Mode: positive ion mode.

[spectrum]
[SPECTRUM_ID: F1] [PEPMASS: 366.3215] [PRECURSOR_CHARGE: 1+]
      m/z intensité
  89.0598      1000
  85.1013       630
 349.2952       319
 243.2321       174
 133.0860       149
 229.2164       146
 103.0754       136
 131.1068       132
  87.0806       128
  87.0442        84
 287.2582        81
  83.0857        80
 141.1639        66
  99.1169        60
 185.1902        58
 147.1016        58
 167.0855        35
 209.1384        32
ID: Likely formula C19H40O5 ([M+NH4]+, ion C19H44NO5+). Likely class: Organooxygen compounds. Confidence 0.99. RT 641 s.
Peak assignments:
  m/z 83.0857 C6H11+
  m/z 85.1013 C6H13+
  m/z 87.0442 C4H7O2+
  m/z 87.0806 C5H11O+
  m/z 99.1169 C7H15+
  m/z 103.0754 C5H11O2+
  m/z 131.1068 C7H15O2+
  m/z 141.1639 C10H21+
  m/z 147.1016 C7H15O3+
  m/z 185.1902 C12H25O+
  m/z 287.2582 C17H35O3+ (loss of C2H9NO2)
  m/z 349.2952 C19H41O5+ (loss of NH3)

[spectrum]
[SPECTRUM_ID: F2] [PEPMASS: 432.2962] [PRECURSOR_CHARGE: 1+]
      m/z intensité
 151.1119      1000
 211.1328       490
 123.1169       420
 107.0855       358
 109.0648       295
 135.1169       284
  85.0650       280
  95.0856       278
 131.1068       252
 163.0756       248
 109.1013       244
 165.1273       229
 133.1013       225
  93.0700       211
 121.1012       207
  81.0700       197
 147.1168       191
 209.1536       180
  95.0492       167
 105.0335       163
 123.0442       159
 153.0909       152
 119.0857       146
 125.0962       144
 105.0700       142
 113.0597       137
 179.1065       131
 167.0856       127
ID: Likely formula C22H38O7 ([M+NH4]+, ion C22H42NO7+). Confidence 0.92. RT 651 s.
Peak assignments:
  m/z 81.0700 C6H9+
  m/z 85.0650 C5H9O+
  m/z 93.0700 C7H9+
  m/z 95.0492 C6H7O+
  m/z 95.0856 C7H11+
  m/z 105.0335 C7H5O+
  m/z 105.0700 C8H9+
  m/z 107.0855 C8H11+
  m/z 109.0648 C7H9O+
  m/z 109.1013 C8H13+
  m/z 113.0597 C6H9O2+
  m/z 119.0857 C9H11+
  m/z 121.1012 C9H13+
  m/z 123.0442 C7H7O2+
  m/z 123.1169 C9H15+
  m/z 125.0962 C8H13O+
  m/z 131.1068 C7H15O2+
  m/z 133.1013 C10H13+
  m/z 135.1169 C10H15+
  m/z 147.1168 C11H15+
  m/z 151.1119 C10H15O+
  m/z 153.0909 C9H13O2+
  m/z 163.0756 C10H11O2+
  m/z 165.1273 C11H17O+
  m/z 167.0856 C13H11+
  m/z 179.1065 C11H15O2+
  m/z 209.1536 C13H21O2+
  m/z 211.1328 C12H19O3+

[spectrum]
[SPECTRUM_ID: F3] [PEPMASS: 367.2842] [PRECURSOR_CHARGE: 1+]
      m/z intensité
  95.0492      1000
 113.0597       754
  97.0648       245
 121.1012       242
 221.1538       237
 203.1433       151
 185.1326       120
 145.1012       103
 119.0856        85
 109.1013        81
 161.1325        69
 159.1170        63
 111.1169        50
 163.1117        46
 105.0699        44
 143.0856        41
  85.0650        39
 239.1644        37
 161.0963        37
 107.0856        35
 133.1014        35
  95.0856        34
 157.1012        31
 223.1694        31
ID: Ion formula C22H39O4+; adduct and structure open. Confidence 0.95. RT 652 s.
Peak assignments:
  m/z 95.0492 C6H7O+
  m/z 97.0648 C6H9O+
  m/z 105.0699 C8H9+
  m/z 109.1013 C8H13+
  m/z 111.1169 C8H15+
  m/z 113.0597 C6H9O2+
  m/z 119.0856 C9H11+
  m/z 121.1012 C9H13+
  m/z 143.0856 C11H11+
  m/z 145.1012 C11H13+
  m/z 159.1170 C12H15+
  m/z 161.1325 C12H17+
  m/z 163.1117 C11H15O+
  m/z 185.1326 C14H17+
  m/z 221.1538 C14H21O2+

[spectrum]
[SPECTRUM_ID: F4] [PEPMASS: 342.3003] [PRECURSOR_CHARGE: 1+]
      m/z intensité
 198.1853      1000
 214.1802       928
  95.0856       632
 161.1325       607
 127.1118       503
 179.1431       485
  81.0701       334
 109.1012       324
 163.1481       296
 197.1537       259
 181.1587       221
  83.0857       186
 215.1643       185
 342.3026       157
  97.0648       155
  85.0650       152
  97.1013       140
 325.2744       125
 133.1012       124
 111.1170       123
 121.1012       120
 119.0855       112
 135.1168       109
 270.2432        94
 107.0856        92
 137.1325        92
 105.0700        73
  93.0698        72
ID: Ion formula C20H40NO3+; adduct and structure open. Confidence 0.91. RT 652 s.
Peak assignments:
  m/z 81.0701 C6H9+
  m/z 83.0857 C6H11+
  m/z 85.0650 C5H9O+
  m/z 93.0698 C7H9+
  m/z 95.0856 C7H11+
  m/z 97.0648 C6H9O+
  m/z 97.1013 C7H13+
  m/z 105.0700 C8H9+
  m/z 107.0856 C8H11+
  m/z 109.1012 C8H13+
  m/z 111.1170 C8H15+
  m/z 119.0855 C9H11+
  m/z 121.1012 C9H13+
  m/z 127.1118 C8H15O+
  m/z 133.1012 C10H13+
  m/z 135.1168 C10H15+
  m/z 137.1325 C10H17+
  m/z 161.1325 C12H17+
  m/z 163.1481 C12H19+
  m/z 179.1431 C12H19O+
  m/z 181.1587 C12H21O+
  m/z 197.1537 C12H21O2+
  m/z 198.1853 C12H24NO+
  m/z 214.1802 C12H24NO2+
  m/z 215.1643 C12H23O3+
  m/z 270.2432 C16H32NO2+ (loss of C4H8O)
  m/z 325.2744 C20H37O3+ (loss of NH3)
  m/z 342.3026 C20H40NO3+ precursor

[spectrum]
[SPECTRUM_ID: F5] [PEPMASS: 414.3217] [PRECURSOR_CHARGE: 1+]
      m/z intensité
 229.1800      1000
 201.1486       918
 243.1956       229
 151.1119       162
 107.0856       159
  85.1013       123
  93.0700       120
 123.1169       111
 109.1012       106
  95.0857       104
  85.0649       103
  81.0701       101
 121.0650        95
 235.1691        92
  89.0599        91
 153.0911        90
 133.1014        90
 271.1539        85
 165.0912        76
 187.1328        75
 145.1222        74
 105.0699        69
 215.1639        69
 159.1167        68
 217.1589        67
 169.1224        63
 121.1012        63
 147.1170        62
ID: Ion formula C23H44NO5+; adduct and structure open. Confidence 0.95. RT 641 s.
Peak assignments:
  m/z 81.0701 C6H9+
  m/z 85.0649 C5H9O+
  m/z 85.1013 C6H13+
  m/z 93.0700 C7H9+
  m/z 95.0857 C7H11+
  m/z 105.0699 C8H9+
  m/z 107.0856 C8H11+
  m/z 109.1012 C8H13+
  m/z 121.0650 C8H9O+
  m/z 121.1012 C9H13+
  m/z 123.1169 C9H15+
  m/z 133.1014 C10H13+
  m/z 145.1222 C8H17O2+
  m/z 147.1170 C11H15+
  m/z 151.1119 C10H15O+
  m/z 153.0911 C9H13O2+
  m/z 159.1167 C12H15+
  m/z 165.0912 C10H13O2+
  m/z 169.1224 C10H17O2+
  m/z 187.1328 C10H19O3+
  m/z 201.1486 C11H21O3+
  m/z 215.1639 C12H23O3+
  m/z 217.1589 C15H21O+
  m/z 229.1800 C13H25O3+
  m/z 243.1956 C14H27O3+
  m/z 271.1539 C14H23O5+

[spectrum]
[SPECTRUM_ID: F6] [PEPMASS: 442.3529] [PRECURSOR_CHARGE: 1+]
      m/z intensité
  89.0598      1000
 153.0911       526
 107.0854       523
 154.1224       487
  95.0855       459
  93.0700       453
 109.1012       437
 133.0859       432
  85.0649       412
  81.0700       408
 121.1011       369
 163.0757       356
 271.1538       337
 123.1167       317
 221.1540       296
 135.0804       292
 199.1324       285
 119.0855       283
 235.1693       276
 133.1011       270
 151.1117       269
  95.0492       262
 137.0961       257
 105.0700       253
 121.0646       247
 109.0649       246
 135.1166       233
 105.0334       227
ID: Ion formula C25H48NO5+; adduct and structure open. Confidence 0.97. RT 649 s.
Peak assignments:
  m/z 81.0700 C6H9+
  m/z 85.0649 C5H9O+
  m/z 93.0700 C7H9+
  m/z 95.0492 C6H7O+
  m/z 95.0855 C7H11+
  m/z 105.0334 C7H5O+
  m/z 105.0700 C8H9+
  m/z 107.0854 C8H11+
  m/z 109.0649 C7H9O+
  m/z 109.1012 C8H13+
  m/z 119.0855 C9H11+
  m/z 121.0646 C8H9O+
  m/z 121.1011 C9H13+
  m/z 123.1167 C9H15+
  m/z 133.1011 C10H13+
  m/z 135.0804 C9H11O+
  m/z 135.1166 C10H15+
  m/z 137.0961 C9H13O+
  m/z 151.1117 C10H15O+
  m/z 153.0911 C9H13O2+
  m/z 154.1224 C9H16NO+
  m/z 163.0757 C10H11O2+
  m/z 199.1324 C11H19O3+
  m/z 221.1540 C14H21O2+
  m/z 235.1693 C15H23O2+
  m/z 271.1538 C14H23O5+

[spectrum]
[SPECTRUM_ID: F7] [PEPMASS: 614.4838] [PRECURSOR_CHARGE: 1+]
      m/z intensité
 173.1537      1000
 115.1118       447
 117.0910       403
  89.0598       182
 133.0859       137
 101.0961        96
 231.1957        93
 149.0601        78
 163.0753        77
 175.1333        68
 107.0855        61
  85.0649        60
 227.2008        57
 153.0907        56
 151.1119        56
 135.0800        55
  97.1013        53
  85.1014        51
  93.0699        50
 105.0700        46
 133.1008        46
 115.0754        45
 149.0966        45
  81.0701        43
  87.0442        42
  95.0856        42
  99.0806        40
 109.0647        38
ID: Likely formula C31H64O10 ([M+NH4]+, ion C31H68NO10+). Likely class: Organooxygen compounds. Confidence 0.94. RT 651 s.
Ranked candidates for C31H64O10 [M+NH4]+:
  CCCCOCC(C)OCC(C)OCC(C)OCC(C)OCC(C)OCC(C)OCC(C)OCC(C)OCC(C)O: 0.43
  CCCCOC(C)COC(C)COC(C)COC(C)COC(C)COC(C)COC(C)COC(C)COC(C)CO: 0.14
  none of these: 0.43
Peak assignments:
  m/z 81.0701 C6H9+
  m/z 85.0649 C5H9O+
  m/z 85.1014 C6H13+
  m/z 87.0442 C4H7O2+
  m/z 89.0598 C4H9O2+
  m/z 93.0699 C7H9+
  m/z 95.0856 C7H11+
  m/z 97.1013 C7H13+
  m/z 101.0961 C6H13O+
  m/z 105.0700 C8H9+
  m/z 107.0855 C8H11+
  m/z 115.0754 C6H11O2+
  m/z 115.1118 C7H15O+
  m/z 117.0910 C6H13O2+
  m/z 133.0859 C6H13O3+
  m/z 133.1008 C10H13+
  m/z 135.0800 C9H11O+
  m/z 149.0601 C9H9O2+
  m/z 149.0966 C10H13O+
  m/z 151.1119 C10H15O+
  m/z 153.0907 C9H13O2+
  m/z 163.0753 C10H11O2+
  m/z 173.1537 C10H21O2+
  m/z 175.1333 C9H19O3+
  m/z 227.2008 C14H27O2+
  m/z 231.1957 C13H27O3+

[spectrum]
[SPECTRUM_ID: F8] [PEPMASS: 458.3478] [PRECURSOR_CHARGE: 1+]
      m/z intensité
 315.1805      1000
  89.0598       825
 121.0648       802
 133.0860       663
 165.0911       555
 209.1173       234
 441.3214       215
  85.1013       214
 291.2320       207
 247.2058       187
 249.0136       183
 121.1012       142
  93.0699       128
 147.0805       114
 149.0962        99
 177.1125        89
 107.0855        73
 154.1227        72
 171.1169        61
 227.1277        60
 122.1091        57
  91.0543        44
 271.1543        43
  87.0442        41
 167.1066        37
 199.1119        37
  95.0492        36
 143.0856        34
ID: Ion formula C25H48NO6+; adduct and structure open. Likely class: Benzene and substituted derivatives. Confidence 1.00. RT 646 s.
Peak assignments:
  m/z 85.1013 C6H13+
  m/z 87.0442 C4H7O2+
  m/z 91.0543 C7H7+
  m/z 93.0699 C7H9+
  m/z 107.0855 C8H11+
  m/z 121.0648 C8H9O+
  m/z 121.1012 C9H13+
  m/z 147.0805 C10H11O+
  m/z 149.0962 C10H13O+
  m/z 154.1227 C9H16NO+
  m/z 165.0911 C10H13O2+
  m/z 171.1169 C13H15+
  m/z 209.1173 C12H17O3+
  m/z 227.1277 C12H19O4+
  m/z 247.2058 C17H27O+
  m/z 271.1543 C14H23O5+
  m/z 315.1805 C16H27O6+
  m/z 441.3214 C25H45O6+ (loss of NH3)

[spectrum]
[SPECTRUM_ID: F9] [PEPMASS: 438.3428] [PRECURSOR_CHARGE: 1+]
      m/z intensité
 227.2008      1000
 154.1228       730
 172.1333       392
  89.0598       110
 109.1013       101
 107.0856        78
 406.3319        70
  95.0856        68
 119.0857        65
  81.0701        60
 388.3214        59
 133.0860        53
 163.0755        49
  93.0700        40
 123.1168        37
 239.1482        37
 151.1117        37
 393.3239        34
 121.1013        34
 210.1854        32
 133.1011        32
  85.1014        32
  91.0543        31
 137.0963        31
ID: Ion formula C22H48NO7+; adduct and structure open. Likely class: Fatty Acyls. Confidence 1.00. RT 643 s.
Peak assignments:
  m/z 81.0701 C6H9+
  m/z 89.0598 C4H9O2+
  m/z 93.0700 C7H9+
  m/z 95.0856 C7H11+
  m/z 107.0856 C8H11+
  m/z 109.1013 C8H13+
  m/z 119.0857 C9H11+
  m/z 133.0860 C6H13O3+
  m/z 154.1228 C9H16NO+
  m/z 163.0755 C10H11O2+
  m/z 172.1333 C9H18NO2+
  m/z 227.2008 C14H27O2+

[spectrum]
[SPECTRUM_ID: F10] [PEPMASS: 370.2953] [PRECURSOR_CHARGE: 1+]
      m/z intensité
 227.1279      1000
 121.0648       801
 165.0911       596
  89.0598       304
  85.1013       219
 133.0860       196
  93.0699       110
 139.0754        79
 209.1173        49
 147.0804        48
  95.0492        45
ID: Likely formula C21H36O4 ([M+NH4]+, ion C21H40NO4+). Likely class: Phenol ethers. Confidence 0.99. RT 647 s.
Ranked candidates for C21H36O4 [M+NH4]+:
  CCCCCCC(C)(C)c1ccc(OCCOCCOCCO)cc1: 0.29
  none of these: 0.71
Peak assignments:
  m/z 85.1013 C6H13+
  m/z 93.0699 C7H9+
  m/z 95.0492 C6H7O+
  m/z 121.0648 C8H9O+
  m/z 139.0754 C8H11O2+
  m/z 147.0804 C10H11O+
  m/z 165.0911 C10H13O2+
  m/z 227.1279 C12H19O4+

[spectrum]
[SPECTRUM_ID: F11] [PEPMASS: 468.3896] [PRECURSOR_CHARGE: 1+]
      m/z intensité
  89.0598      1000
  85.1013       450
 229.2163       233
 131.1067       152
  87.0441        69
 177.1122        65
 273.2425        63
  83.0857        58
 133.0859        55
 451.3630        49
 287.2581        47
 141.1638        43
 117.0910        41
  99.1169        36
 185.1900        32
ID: Likely formula C24H50O7 ([M+NH4]+, ion C24H54NO7+). Likely class: Organooxygen compounds. Confidence 0.99. RT 649 s.
Peak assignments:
  m/z 83.0857 C6H11+
  m/z 85.1013 C6H13+
  m/z 87.0441 C4H7O2+
  m/z 117.0910 C6H13O2+
  m/z 131.1067 C7H15O2+
  m/z 141.1638 C10H21+
  m/z 229.2163 C14H29O2+
  m/z 451.3630 C24H51O7+ (loss of NH3)

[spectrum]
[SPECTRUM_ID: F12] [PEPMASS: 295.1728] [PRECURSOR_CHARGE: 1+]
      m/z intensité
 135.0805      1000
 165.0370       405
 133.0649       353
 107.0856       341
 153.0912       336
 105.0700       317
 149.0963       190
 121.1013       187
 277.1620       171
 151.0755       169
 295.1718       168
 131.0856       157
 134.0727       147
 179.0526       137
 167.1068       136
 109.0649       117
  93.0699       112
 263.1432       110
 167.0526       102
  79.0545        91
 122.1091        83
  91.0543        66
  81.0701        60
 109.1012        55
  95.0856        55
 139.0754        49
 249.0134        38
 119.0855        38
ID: Ion formula C17H27O2S+; adduct and structure open. Confidence 0.91. RT 647 s.
Peak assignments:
  m/z 79.0545 C6H7+
  m/z 81.0701 C6H9+
  m/z 91.0543 C7H7+
  m/z 93.0699 C7H9+
  m/z 95.0856 C7H11+
  m/z 105.0700 C8H9+
  m/z 107.0856 C8H11+
  m/z 109.0649 C7H9O+
  m/z 109.1012 C8H13+
  m/z 121.1013 C9H13+
  m/z 131.0856 C10H11+
  m/z 133.0649 C9H9O+
  m/z 134.0727 C9H10O+•
  m/z 135.0805 C9H11O+
  m/z 139.0754 C8H11O2+
  m/z 149.0963 C10H13O+
  m/z 151.0755 C9H11O2+
  m/z 153.0912 C9H13O2+
  m/z 165.0370 C9H9OS+
  m/z 167.0526 C9H11OS+
  m/z 167.1068 C10H15O2+
  m/z 179.0526 C10H11OS+
  m/z 277.1620 C17H25OS+ (loss of H2O)
  m/z 295.1718 C17H27O2S+ precursor

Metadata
Source given for the study: environmental samples
Instrument: Q Exactive
Study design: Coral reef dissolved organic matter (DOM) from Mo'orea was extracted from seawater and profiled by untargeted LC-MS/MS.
Method: Q Exactive LC-MS/MS, PPL extract
Material: seawater DOM (PPL extract)
Setting: coral reef, Mo'orea
Dataset: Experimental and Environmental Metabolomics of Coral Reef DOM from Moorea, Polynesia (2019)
